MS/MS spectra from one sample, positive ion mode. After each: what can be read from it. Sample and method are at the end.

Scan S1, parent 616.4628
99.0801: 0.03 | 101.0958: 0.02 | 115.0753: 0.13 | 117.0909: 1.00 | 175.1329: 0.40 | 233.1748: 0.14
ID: [M+NH4]+ of C30H62O11: PPG (10), CC(O)COC(C)COC(C)COC(C)COC(C)COC(C)COC(C)COC(C)COC(C)COC(C)CO, or an isomer much like it. RT = 231 s.
Peaks:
- 115.0753 C6H11O2+
- 117.0909 C6H13O2+
- 175.1329 C9H19O3+
- 233.1748 C12H25O4+
Ranked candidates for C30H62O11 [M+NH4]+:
- PPG (10), CC(O)COC(C)COC(C)COC(C)COC(C)COC(C)COC(C)COC(C)COC(C)COC(C)CO 48%
- CC(O)COC(C)COC(C)COC(C)COC(C)COCC(C)OCC(C)OCC(C)OCC(C)OCC(C)O 10%
- other 42%

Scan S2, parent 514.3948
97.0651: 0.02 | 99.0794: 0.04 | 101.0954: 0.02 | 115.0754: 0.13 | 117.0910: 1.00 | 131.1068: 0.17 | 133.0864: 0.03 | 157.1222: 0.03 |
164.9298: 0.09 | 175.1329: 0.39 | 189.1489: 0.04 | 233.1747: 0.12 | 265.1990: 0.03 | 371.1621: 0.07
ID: C25H56NO9+; most likely C25H52O9 as [M+NH4]+. No structure assigned. Class: Organooxygen compounds. RT = 241 s.
Peaks:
- 115.0754 C6H11O2+
- 117.0910 C6H13O2+
- 131.1068 C7H15O2+
- 175.1329 C9H19O3+
- 189.1489 C10H21O3+
- 233.1747 C12H25O4+
Ranked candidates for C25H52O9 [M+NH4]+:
- COC(C)COC(C)COC(C)COC(C)COC(C)COC(C)COC(C)COC(C)CO 16%
- COCC(C)OCC(C)OCC(C)OCC(C)OCC(C)OCC(C)OCC(C)OCC(C)O 14%
- other 70%

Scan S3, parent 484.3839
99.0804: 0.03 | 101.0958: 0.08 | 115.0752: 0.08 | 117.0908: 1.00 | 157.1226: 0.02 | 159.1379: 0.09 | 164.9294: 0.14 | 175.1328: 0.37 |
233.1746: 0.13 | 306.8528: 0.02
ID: C24H54NO8+; most likely C24H50O8 as [M+NH4]+. No structure assigned. RT = 291 s.
Peaks:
- 101.0958 C6H13O+
- 115.0752 C6H11O2+
- 117.0908 C6H13O2+
- 159.1379 C9H19O2+
- 175.1328 C9H19O3+
- 233.1746 C12H25O4+
Ranked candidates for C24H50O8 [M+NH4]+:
- CCCOC(C)COC(C)COC(C)COC(C)COC(C)COC(C)COC(C)CO 20%
- CC(O)COC(C)COC(C)COC(C)COC(C)COC(C)COC(C)COC(C)C (in silico) 14%
- other 66%

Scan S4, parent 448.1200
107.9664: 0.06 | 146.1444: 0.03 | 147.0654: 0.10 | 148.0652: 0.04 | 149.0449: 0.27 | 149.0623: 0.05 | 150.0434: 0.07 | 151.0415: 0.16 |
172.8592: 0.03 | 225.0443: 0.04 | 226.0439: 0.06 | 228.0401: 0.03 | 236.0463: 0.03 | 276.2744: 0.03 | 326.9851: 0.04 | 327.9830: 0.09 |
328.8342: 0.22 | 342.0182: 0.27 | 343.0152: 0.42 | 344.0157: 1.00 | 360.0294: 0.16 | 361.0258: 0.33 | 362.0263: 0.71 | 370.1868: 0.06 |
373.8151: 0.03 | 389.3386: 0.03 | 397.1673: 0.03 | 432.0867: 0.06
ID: Level 4: C18H16ClF2N9O | [M+H]+. RT = 565 s.
Peaks:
- 147.0654 C7H7N4+
- 149.0449 C6H5N4O+
- 149.0623 C4H7F2N4+
- 150.0434 C4H9ClN3O+
- 226.0439 C11H10ClFNO+
- 344.0157 C15H5ClF2N5O+ (loss of C3H12N4)
- 360.0294 C13H5ClF2N9+ (loss of C5H12O)
- 361.0258 C14H6ClF2N7O+•
- 362.0263 C13H5ClF2N8O+•
- 432.0867 C17H13ClF2N9O+ (loss of CH4)

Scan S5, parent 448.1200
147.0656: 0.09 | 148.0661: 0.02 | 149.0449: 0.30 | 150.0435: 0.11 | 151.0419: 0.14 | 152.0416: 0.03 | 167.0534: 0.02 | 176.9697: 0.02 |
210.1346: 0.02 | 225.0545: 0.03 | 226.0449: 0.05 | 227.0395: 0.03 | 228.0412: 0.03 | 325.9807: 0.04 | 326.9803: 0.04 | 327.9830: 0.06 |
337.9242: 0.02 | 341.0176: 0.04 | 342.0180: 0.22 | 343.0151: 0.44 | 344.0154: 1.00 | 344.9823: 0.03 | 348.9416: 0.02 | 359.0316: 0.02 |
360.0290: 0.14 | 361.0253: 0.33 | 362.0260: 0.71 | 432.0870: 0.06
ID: Formula only (level 4): ion C17H17F2N9O2P+; adduct uncertain. RT = 972 s.
Peaks:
- 150.0435 C3H9N3O2P+
- 362.0260 C12H5F2N8O2P+•
- 432.0870 C16H13F2N9O2P+ (loss of CH4)

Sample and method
MS platform: LTQ Velos ETD
Study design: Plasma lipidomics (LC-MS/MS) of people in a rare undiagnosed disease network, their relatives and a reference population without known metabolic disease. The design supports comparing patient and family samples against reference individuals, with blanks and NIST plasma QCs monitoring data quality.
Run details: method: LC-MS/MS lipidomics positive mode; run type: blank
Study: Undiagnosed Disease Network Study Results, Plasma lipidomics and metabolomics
